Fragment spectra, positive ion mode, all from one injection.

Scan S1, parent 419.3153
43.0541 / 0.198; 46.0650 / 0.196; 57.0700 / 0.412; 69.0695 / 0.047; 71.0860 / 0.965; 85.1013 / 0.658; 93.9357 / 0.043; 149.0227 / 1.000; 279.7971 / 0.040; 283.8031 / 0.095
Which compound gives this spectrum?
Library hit: Bis(3,5,5-trimethylhexyl) phthalate; C26H42O4; [M+H]+; C(C)(CCOC(=O)c1ccccc1C(=O)OCCC(C)CC(C)(C)C)CC(C)(C)C. Could also be Maxacalcitol (C=C1C(=CC=C2CCCC3(C)C2CCC3C(C)OCCC(C)(C)O)CC(O)CC1O). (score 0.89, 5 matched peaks).
Annotated peaks: 149.0227 C8H5O3+; 85.1013 C6H13+; 71.0860 C5H11+; 57.0700 C4H9+; 43.0541 C3H7+

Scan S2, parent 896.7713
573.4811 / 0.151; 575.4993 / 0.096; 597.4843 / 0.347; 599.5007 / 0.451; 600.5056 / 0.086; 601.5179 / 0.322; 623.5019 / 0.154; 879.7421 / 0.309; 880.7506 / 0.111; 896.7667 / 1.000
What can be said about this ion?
triacylglycerol; TG 54:6; C57H98O6; [M+NH4]+.
Annotated peaks: 896.7667 C57H102NO6+ precursor; 880.7506 C57H100O6+•; 879.7421 C57H99O6+ loss of NH3; 623.5019 C41H67O4+; 601.5179 C39H69O4+; 599.5007 C39H67O4+; 597.4843 C39H65O4+

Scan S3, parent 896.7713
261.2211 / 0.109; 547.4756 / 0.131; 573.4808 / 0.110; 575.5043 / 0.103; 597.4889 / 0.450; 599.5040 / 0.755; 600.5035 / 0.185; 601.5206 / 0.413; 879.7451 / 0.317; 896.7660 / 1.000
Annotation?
Level 3: TG 54:6 | C57H98O6 | [M+NH4]+.
Annotated peaks: 896.7660 C57H102NO6+ precursor; 879.7451 C57H99O6+ loss of NH3; 599.5040 C39H67O4+; 597.4889 C39H65O4+; 547.4756 C38H61NO+•; 261.2211 C18H29O+

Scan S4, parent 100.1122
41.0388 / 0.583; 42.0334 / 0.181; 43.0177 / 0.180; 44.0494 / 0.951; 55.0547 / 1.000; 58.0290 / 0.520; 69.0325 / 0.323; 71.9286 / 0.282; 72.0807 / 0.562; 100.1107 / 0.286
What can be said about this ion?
C6H14N+; most likely C6H13N as [M+H]+. No structure assigned.
Annotated peaks: 100.1107 C6H14N+ precursor; 72.0807 C4H10N+ loss of C2H4; 55.0547 C4H7+ loss of C2H7N; 44.0494 C2H6N+ loss of C4H8; 42.0334 C2H4N+ loss of C4H10; 41.0388 C3H5+ loss of C3H9N
Candidates for C6H13N [M+H]+, with the chance of each: CC1CCCCN1 0.13; Cyclohexylamine, NC1CCCCC1 0.06; 2,5-dimethylpyrrolidine, CC1CCC(C)N1 0.03; not listed 0.78

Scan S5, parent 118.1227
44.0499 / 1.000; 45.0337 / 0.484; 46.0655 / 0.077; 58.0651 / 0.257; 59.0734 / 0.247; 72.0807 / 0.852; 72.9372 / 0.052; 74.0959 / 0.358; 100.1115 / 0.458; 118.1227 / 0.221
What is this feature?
[M+H]+, C6H15NO, CCN(CC)CCO, N,N-Diethylethanolamine [level 2]. (Organic nitrogen compounds / Organonitrogen compounds). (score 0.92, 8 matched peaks).
Annotated peaks: 118.1227 C6H16NO+ precursor; 100.1115 C6H14N+ loss of H2O; 74.0959 C4H12N+ loss of C2H4O; 72.0807 C4H10N+ loss of C2H6O; 58.0651 C3H8N+ loss of C3H8O; 46.0655 C2H8N+ loss of C4H8O; 45.0337 C2H5O+ loss of C4H11N; 44.0499 C2H6N+ loss of C4H10O

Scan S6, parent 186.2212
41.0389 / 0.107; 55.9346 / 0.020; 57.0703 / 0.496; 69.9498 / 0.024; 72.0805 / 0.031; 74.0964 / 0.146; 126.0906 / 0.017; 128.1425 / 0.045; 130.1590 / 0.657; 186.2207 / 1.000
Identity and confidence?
[M+H]+, C12H27N, CCCCN(CCCC)CCCC, Tributylamine [level 2]. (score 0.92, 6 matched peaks).
Annotated peaks: 186.2207 C12H28N+ precursor; 130.1590 C8H20N+ loss of C4H8; 128.1425 C8H18N+ loss of C4H10; 74.0964 C4H12N+; 72.0805 C4H10N+; 57.0703 C4H9+

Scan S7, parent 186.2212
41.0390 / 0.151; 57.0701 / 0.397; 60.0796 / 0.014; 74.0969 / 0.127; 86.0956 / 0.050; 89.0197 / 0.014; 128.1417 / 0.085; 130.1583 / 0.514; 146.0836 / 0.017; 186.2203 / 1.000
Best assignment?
Composition C12H28N+; not identified further. Class: Organonitrogen compounds.
Annotated peaks: 186.2203 C12H28N+ precursor; 130.1583 C8H20N+ loss of C4H8; 86.0956 C5H12N+; 74.0969 C4H12N+; 57.0701 C4H9+; 41.0390 C3H5+

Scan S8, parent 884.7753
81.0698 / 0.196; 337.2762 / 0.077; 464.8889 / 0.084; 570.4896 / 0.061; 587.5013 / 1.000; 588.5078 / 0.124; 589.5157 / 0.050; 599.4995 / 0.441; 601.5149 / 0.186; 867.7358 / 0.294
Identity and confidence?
No confident match or formula.

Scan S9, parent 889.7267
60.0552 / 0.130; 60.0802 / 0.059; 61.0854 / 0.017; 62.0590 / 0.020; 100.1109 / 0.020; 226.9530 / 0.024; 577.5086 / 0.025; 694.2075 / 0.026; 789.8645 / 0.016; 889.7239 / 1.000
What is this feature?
Unassigned.

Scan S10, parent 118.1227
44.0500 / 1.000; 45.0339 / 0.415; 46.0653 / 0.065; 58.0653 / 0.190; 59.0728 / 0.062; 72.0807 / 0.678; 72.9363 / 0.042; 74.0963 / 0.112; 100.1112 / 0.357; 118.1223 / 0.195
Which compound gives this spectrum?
[M+H]+ of N,N-Diethylethanolamine (C6H15NO); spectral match. CCN(CC)CCO. (Organonitrogen compounds). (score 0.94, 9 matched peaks).
Annotated peaks: 118.1223 C6H16NO+ precursor; 100.1112 C6H14N+ loss of H2O; 74.0963 C4H12N+ loss of C2H4O; 72.0807 C4H10N+ loss of C2H6O; 58.0653 C3H8N+ loss of C3H8O; 46.0653 C2H8N+ loss of C4H8O; 45.0339 C2H5O+ loss of C4H11N; 44.0500 C2H6N+ loss of C4H10O

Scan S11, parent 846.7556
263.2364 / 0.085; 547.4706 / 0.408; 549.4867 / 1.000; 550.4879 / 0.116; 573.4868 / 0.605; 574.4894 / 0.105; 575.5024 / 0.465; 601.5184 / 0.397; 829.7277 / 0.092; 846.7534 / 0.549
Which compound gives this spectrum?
triacylglycerol; TG 50:3; C53H96O6; [M+NH4]+.
Annotated peaks: 846.7534 C53H100NO6+ precursor; 829.7277 C53H97O6+ loss of NH3; 601.5184 C39H69O4+; 575.5024 C37H67O4+; 573.4868 C37H65O4+; 549.4867 C35H65O4+; 547.4706 C35H63O4+; 263.2364 C18H31O+

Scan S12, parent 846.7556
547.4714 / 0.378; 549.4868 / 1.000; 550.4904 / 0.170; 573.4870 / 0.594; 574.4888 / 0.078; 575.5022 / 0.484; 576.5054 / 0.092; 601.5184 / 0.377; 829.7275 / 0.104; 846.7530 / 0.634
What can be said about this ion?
[M+NH4]+ of TG 50:3, C53H96O6 (rule-based lipid annotation).
Annotated peaks: 846.7530 C53H100NO6+ precursor; 829.7275 C53H97O6+ loss of NH3; 601.5184 C39H69O4+; 575.5022 C37H67O4+; 573.4870 C37H65O4+; 549.4868 C35H65O4+; 547.4714 C35H63O4+

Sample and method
Source: Homo sapiens
Mass spectrometer: 6545 Q-TOF LC/MS
Study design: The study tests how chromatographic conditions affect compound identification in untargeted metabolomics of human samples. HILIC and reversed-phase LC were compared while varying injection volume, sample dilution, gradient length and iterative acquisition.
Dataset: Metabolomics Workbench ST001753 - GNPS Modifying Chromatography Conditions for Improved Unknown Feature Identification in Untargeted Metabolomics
